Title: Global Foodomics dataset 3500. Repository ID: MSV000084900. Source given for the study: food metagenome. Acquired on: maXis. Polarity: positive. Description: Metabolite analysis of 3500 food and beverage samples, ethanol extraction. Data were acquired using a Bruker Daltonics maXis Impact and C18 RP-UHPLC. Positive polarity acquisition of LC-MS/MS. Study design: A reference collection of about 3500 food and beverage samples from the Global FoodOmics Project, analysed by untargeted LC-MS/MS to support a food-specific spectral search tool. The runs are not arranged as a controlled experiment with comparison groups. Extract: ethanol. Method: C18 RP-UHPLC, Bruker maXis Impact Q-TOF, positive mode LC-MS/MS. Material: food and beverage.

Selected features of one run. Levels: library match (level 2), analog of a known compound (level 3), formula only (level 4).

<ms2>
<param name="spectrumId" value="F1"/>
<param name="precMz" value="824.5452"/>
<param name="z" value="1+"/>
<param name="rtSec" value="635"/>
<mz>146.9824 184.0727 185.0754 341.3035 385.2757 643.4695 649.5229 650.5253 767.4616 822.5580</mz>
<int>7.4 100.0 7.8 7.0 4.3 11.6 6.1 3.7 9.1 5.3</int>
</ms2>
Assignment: Composition C45H79NO10P+; not identified further. (p = 1.00).
Assigned peaks: m/z 341.3035 C21H41O3+

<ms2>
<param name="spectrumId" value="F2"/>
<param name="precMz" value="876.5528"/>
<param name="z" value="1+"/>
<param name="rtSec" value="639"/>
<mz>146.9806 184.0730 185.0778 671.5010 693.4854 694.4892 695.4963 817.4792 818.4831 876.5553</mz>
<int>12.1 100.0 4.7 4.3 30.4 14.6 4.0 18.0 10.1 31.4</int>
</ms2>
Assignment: Composition C50H80NNaO8P+; not identified further. Likely class: Glycerophospholipids. (p = 0.95).
Assigned peaks: m/z 876.5553 precursor; m/z 818.4831 C47H72NaO8P+•; m/z 817.4792 C47H71NaO8P+ loss of C3H9N; m/z 146.9806 C2H5NaO4P+

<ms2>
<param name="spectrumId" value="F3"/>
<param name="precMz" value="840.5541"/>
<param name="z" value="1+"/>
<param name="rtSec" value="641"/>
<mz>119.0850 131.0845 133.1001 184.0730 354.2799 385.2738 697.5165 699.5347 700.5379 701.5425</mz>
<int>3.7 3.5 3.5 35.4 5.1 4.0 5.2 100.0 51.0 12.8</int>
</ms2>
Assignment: Composition C49H79NO8P+; not identified further. (p = 0.99).
Assigned peaks: m/z 699.5347 C47H71O4+; m/z 385.2738 C25H37O3+

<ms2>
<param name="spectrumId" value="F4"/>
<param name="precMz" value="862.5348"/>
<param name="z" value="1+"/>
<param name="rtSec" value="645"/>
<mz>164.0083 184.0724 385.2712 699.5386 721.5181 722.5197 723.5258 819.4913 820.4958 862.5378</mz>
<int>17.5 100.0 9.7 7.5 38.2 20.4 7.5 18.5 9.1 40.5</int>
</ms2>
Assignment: Composition C49H78NNaO8P+; not identified further. Likely class: Glycerophospholipids. Another ion of the same compound would help confirm this. (p = 0.95).
Assigned peaks: m/z 862.5378 precursor; m/z 819.4913 C47H73NaO8P+ loss of C2H5N; m/z 164.0083 C2H8NNaO4P+

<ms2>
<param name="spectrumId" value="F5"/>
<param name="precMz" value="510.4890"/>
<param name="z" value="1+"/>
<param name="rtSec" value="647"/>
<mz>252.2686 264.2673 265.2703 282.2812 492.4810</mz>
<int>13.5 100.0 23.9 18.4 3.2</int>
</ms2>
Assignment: [M+H]+ of Cer 18:1;O2/14:0, C32H63NO3; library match, given at the level the spectrum supports. (ceramide).
Assigned peaks: m/z 264.2673 C18H34N+; m/z 252.2686 C17H34N+

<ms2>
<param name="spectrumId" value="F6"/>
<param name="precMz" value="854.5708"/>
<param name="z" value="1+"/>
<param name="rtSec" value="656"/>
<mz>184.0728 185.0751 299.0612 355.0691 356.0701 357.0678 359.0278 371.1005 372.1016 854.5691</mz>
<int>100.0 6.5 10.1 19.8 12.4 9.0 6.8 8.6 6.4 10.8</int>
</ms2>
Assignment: phosphatidylcholine; PC 42:10; C50H80NO8P; [M+H]+. Sum composition; the individual chains are not resolved.

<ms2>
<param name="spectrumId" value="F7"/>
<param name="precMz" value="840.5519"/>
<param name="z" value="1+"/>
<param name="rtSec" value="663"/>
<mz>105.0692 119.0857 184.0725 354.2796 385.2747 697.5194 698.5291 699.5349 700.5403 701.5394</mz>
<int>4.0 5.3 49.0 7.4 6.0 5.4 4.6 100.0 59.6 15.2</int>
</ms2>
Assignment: Composition C49H79NO8P+; not identified further. Likely class: Glycerophospholipids. (p = 0.99).
Assigned peaks: m/z 700.5403 C43H75NO4P+; m/z 699.5349 C47H71O4+; m/z 697.5194 C47H69O4+; m/z 354.2796 C24H36NO+; m/z 119.0857 C9H11+

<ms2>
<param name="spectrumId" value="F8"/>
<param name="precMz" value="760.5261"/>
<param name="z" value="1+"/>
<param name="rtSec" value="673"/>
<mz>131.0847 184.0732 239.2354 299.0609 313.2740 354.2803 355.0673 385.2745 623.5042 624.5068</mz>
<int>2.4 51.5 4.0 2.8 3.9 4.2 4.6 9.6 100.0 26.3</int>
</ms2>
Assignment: ether phosphatidylcholine; PC O-36:8; C44H74NO7P; [M+H]+.
Assigned peaks: m/z 623.5042 C41H67O4+; m/z 239.2354 C16H31O+

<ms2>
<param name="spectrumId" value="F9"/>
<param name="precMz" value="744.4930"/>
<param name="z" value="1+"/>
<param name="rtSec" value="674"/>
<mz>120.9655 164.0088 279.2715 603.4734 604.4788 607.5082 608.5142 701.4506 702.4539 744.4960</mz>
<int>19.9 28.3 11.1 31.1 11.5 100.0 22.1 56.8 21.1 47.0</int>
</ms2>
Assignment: Composition C41H72NNaO7P+; not identified further. Likely class: Glycerophospholipids. (p = 0.91).
Assigned peaks: m/z 744.4960 precursor; m/z 701.4506 C39H67NaO7P+ loss of C2H5N; m/z 607.5082 C37H70NO3P+•

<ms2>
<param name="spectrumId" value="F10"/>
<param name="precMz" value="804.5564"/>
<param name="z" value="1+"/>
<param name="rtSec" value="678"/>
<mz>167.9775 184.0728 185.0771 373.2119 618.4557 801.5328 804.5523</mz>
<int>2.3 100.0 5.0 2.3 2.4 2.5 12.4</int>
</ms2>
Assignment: [M+H]+ of PC 38:7, C46H78NO8P (rule-based lipid annotation).

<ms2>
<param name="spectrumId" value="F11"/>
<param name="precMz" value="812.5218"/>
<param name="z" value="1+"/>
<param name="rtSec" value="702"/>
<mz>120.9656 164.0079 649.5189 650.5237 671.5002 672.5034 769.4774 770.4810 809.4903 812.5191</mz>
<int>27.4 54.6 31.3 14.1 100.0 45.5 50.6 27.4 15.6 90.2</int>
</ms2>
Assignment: Likely formula C45H76NO8P ([M+Na]+, ion C45H76NNaO8P+). Likely class: Glycerophospholipids. (p = 0.94).
Assigned peaks: m/z 812.5191 precursor; m/z 770.4810 C43H72NaO8P+•; m/z 769.4774 C43H71NaO8P+ loss of C2H5N; m/z 649.5189 C43H69O4+; m/z 164.0079 C2H8NNaO4P+

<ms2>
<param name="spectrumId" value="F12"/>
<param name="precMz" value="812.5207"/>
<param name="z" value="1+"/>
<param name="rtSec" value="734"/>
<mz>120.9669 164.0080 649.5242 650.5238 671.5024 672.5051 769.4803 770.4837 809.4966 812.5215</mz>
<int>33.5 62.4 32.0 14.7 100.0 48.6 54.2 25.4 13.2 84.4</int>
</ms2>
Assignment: Composition C45H76NNaO8P+; not identified further. (p = 0.94).
Assigned peaks: m/z 812.5215 precursor; m/z 164.0080 C2H8NNaO4P+

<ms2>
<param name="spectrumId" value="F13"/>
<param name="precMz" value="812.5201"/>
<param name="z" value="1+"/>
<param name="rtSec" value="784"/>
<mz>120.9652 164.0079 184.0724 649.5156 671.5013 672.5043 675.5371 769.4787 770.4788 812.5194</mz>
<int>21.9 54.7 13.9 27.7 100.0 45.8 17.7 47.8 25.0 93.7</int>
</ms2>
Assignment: Composition C45H76NNaO8P+; not identified further. Likely class: Glycerophospholipids. (p = 0.94).
Assigned peaks: m/z 812.5194 precursor; m/z 769.4787 C43H71NaO8P+ loss of C2H5N; m/z 164.0079 C2H8NNaO4P+
